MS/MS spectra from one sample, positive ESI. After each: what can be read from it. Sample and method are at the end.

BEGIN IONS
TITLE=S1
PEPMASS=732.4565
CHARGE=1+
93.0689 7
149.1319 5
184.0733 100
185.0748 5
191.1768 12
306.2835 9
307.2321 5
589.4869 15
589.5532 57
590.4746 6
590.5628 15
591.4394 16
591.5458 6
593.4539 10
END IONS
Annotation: The ion is best explained as C41H67NO8P+. Retention 9.6 min.
Peak assignments: 593.4539: C39H61O4+; 591.4394: C39H59O4+; 590.4746: C36H64NO5+; 184.0733: C5H15NO4P+; 149.1319: C11H17+; 93.0689: C7H9+

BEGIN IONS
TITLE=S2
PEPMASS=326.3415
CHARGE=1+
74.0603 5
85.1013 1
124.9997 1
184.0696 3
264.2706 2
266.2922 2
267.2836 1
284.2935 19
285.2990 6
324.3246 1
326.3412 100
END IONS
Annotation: Composition C21H44NO+; not identified further. Retention 9.8 min.
Peak assignments: 326.3412: C21H44NO+ precursor; 284.2935: C18H38NO+ (loss of C3H6); 85.1013: C6H13+; 74.0603: C3H8NO+
Chance of each structure for C21H43NO [M+H]+: N-propan-2-yloctadecanamide, CCCCCCCCCCCCCCCCCC(=O)NC(C)C (16%); 16-methyl-N-propan-2-ylheptadecanamide, CC(C)CCCCCCCCCCCCCCC(=O)NC(C)C (9%); none of these (75%)

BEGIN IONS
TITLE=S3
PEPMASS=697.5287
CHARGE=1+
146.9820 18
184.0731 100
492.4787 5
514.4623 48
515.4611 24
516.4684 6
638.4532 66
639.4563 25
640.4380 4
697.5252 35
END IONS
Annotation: Composition C37H75N2NaO6P+; not identified further. Likely class: Sphingolipids. Retention 9.9 min.
Peak assignments: 697.5252: C37H75N2NaO6P+ precursor; 146.9820: C2H5NaO4P+

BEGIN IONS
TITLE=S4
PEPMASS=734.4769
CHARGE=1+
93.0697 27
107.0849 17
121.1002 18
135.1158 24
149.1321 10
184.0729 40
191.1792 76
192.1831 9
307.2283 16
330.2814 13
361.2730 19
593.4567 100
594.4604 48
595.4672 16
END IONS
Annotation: Composition C41H69NO8P+; not identified further. Likely class: Glycerophospholipids. Retention 9.9 min.
Peak assignments: 595.4672: C39H63O4+; 593.4567: C39H61O4+; 361.2730: C23H37O3+; 307.2283: C22H29N+•; 191.1792: C14H23+; 184.0729: C5H15NO4P+; 149.1321: C11H17+; 135.1158: C10H15+; 121.1002: C9H13+; 107.0849: C8H11+; 93.0697: C7H9+

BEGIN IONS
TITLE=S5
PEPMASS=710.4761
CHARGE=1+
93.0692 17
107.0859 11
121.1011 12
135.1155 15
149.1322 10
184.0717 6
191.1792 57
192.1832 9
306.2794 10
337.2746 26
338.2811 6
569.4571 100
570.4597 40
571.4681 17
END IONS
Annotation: Composition C39H69NO8P+; not identified further. Retention 10.0 min.
Peak assignments: 571.4681: C37H63O4+; 569.4571: C37H61O4+; 338.2811: C17H41NO3P+; 306.2794: C20H36NO+; 191.1792: C14H23+; 149.1322: C11H17+; 135.1155: C10H15+; 121.1011: C9H13+; 107.0859: C8H11+; 93.0692: C7H9+

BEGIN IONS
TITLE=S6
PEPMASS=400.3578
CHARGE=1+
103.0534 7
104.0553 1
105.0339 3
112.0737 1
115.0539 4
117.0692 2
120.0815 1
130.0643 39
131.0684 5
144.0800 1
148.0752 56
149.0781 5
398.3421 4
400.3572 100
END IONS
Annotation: Best ion formula, uncertain: C27H46NO+. Another ion of the same compound would help confirm this. Retention 10.2 min.
Peak assignments: 400.3572: C27H46NO+ precursor; 148.0752: C9H10NO+; 130.0643: C9H8N+; 115.0539: C9H7+; 105.0339: C7H5O+; 103.0534: C8H7+

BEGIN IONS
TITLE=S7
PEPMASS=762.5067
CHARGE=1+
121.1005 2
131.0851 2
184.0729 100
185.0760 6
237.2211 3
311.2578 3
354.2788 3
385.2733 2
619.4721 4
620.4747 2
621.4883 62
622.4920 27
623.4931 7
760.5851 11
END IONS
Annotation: Composition C43H73NO8P+; not identified further. Retention 10.2 min.
Peak assignments: 621.4883: C41H65O4+; 184.0729: C5H15NO4P+

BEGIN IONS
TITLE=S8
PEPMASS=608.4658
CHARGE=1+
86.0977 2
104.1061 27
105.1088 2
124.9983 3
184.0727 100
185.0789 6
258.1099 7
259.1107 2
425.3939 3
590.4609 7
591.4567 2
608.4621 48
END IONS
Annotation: Level 3: LPC 24:0 | C32H66NO7P | [M+H]+. The spectrum gives chain length, not branching or attachment site. Retention 10.2 min.
Peak assignments: 608.4621: C32H67NO7P+ precursor; 258.1099: C8H21NO6P+; 184.0727: C5H15NO4P+; 104.1061: C5H14NO+

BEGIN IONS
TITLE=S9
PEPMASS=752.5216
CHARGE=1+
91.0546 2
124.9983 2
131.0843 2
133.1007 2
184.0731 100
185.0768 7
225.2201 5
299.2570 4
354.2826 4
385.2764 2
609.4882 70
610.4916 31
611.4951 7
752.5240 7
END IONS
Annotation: Composition C42H75NO8P+; not identified further. Likely class: Glycerophospholipids. Retention 10.4 min.
Peak assignments: 752.5240: C42H75NO8P+ precursor; 609.4882: C40H65O4+; 299.2570: C18H35O3+; 225.2201: C15H29O+; 184.0731: C5H15NO4P+

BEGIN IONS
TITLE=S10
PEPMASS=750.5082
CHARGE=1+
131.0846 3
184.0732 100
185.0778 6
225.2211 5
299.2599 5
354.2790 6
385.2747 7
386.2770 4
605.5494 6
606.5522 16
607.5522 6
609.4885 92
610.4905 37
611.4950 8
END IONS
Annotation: Composition C42H73NO8P+; not identified further. Likely class: Glycerophospholipids. Retention 10.5 min.
Peak assignments: 609.4885: C40H65O4+; 605.5494: C39H73O4+; 354.2790: C24H36NO+; 225.2211: C15H29O+; 184.0732: C5H15NO4P+

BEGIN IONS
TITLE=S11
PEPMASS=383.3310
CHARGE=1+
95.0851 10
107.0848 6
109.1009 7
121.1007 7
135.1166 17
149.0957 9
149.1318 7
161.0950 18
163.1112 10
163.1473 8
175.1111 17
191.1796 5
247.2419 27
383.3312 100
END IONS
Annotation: C27H42O, [M+H]+, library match (level 2). SMILES CC(C)CCCC(C)C1CCC2C3=CC=C4CC(=O)CCC4(C)C3CCC21C Isomers are not excluded. Retention 10.6 min.
Peak assignments: 383.3312: C27H43O+ precursor; 247.2419: C18H31+; 191.1796: C14H23+; 175.1111: C12H15O+; 163.1473: C12H19+; 163.1112: C11H15O+; 161.0950: C11H13O+; 149.1318: C11H17+; 149.0957: C10H13O+; 135.1166: C10H15+; 121.1007: C9H13+; 109.1009: C8H13+; 107.0848: C8H11+; 95.0851: C7H11+

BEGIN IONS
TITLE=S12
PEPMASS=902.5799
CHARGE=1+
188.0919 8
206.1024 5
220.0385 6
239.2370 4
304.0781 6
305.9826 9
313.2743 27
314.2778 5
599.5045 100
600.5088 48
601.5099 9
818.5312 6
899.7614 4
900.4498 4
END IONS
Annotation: Ion C47H85NO13P+, likely [M+H]+ of C47H84NO13P; structure open. Likely class: Glycerophospholipids. Retention 10.8 min.
Peak assignments: 818.5312: C46H77NO9P+ (loss of CH8O4); 313.2743: C22H35N+•; 304.0781: C8H19NO9P+; 239.2370: C16H31O+; 206.1024: C8H16NO5+; 188.0919: C8H14NO4+
Chance of each structure for C47H84NO13P [M+H]+: CCCCCC=CCC=CCCCCCCCC(=O)OCC(COP(=O)(O)OCCNCC1(O)OCC(O)C(O)C1O)OC(=O)CCCCCCCC=CCC=CCCCCC (in silico) (22%); none of these (78%)

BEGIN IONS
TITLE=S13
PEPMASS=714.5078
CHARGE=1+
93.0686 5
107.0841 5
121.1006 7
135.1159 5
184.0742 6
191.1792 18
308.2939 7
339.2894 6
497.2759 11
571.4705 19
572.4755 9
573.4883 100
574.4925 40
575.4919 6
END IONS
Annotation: Composition C39H73NO8P+; not identified further. Likely class: Glycerophospholipids. Retention 10.9 min.
Peak assignments: 573.4883: C37H65O4+; 571.4705: C37H63O4+; 339.2894: C21H39O3+; 308.2939: C20H38NO+; 191.1792: C14H23+; 184.0742: C12H10NO+; 135.1159: C10H15+; 121.1006: C9H13+

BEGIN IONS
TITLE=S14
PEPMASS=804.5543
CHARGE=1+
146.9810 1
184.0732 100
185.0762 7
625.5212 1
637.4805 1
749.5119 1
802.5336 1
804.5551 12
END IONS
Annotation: [M+H]+ of PC 38:7, C46H78NO8P (rule-based lipid annotation). Retention 11.2 min.
Peak assignments: 804.5551: C46H79NO8P+ precursor; 184.0732: C5H15NO4P+

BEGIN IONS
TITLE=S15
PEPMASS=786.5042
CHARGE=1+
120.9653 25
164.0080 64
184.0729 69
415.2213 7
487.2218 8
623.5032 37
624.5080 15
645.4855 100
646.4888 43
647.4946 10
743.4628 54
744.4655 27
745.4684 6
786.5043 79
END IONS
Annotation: Composition C43H74NNaO8P+; not identified further. Likely class: Glycerophospholipids. Retention 11.3 min.
Peak assignments: 786.5043: C43H74NNaO8P+ precursor; 743.4628: C41H69NaO8P+ (loss of C2H5N); 623.5032: C41H67O4+; 487.2218: C25H37NaO6P+; 164.0080: C2H8NNaO4P+

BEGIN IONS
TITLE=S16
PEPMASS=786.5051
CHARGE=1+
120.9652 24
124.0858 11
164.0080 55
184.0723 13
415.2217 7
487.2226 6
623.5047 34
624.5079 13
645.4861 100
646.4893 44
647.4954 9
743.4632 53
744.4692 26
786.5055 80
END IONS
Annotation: Composition C43H74NNaO8P+; not identified further. Likely class: Glycerophospholipids. Retention 11.8 min.
Peak assignments: 786.5055: C43H74NNaO8P+ precursor; 743.4632: C41H69NaO8P+ (loss of C2H5N); 487.2226: C25H37NaO6P+; 164.0080: C2H8NNaO4P+

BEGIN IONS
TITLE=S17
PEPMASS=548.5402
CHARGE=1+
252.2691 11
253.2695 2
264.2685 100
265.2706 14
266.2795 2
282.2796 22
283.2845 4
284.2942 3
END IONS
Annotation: Lipid: Cer 18:1;O2/18:0 (C36H71NO3, [M+H-H2O]+). Double-bond positions are not determined. Retention 12.1 min.
Peak assignments: 282.2796: C18H36NO+; 264.2685: C18H34N+

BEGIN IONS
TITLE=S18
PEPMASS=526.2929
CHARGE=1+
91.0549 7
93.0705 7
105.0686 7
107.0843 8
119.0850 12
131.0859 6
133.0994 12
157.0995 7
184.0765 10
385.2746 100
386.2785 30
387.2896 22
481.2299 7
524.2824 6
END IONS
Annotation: Composition C27H45NO7P+; not identified further. Likely class: Glycerophospholipids. Retention 13.2 min.
Peak assignments: 387.2896: C25H39O3+; 131.0859: C10H11+; 119.0850: C9H11+; 107.0843: C8H11+; 105.0686: C8H9+; 93.0705: C7H9+; 91.0549: C7H7+

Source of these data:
Source given for the study: food metagenome
Acquired on: maXis
Preparation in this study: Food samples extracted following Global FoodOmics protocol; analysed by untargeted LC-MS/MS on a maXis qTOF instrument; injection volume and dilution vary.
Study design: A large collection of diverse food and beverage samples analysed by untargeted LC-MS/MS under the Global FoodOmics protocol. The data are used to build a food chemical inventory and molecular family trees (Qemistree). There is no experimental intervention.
Method: dilution 5x
Material: quail egg
Dataset: GFOP - subsets - Qemistree
Tags: food, global foodomics
MassIVE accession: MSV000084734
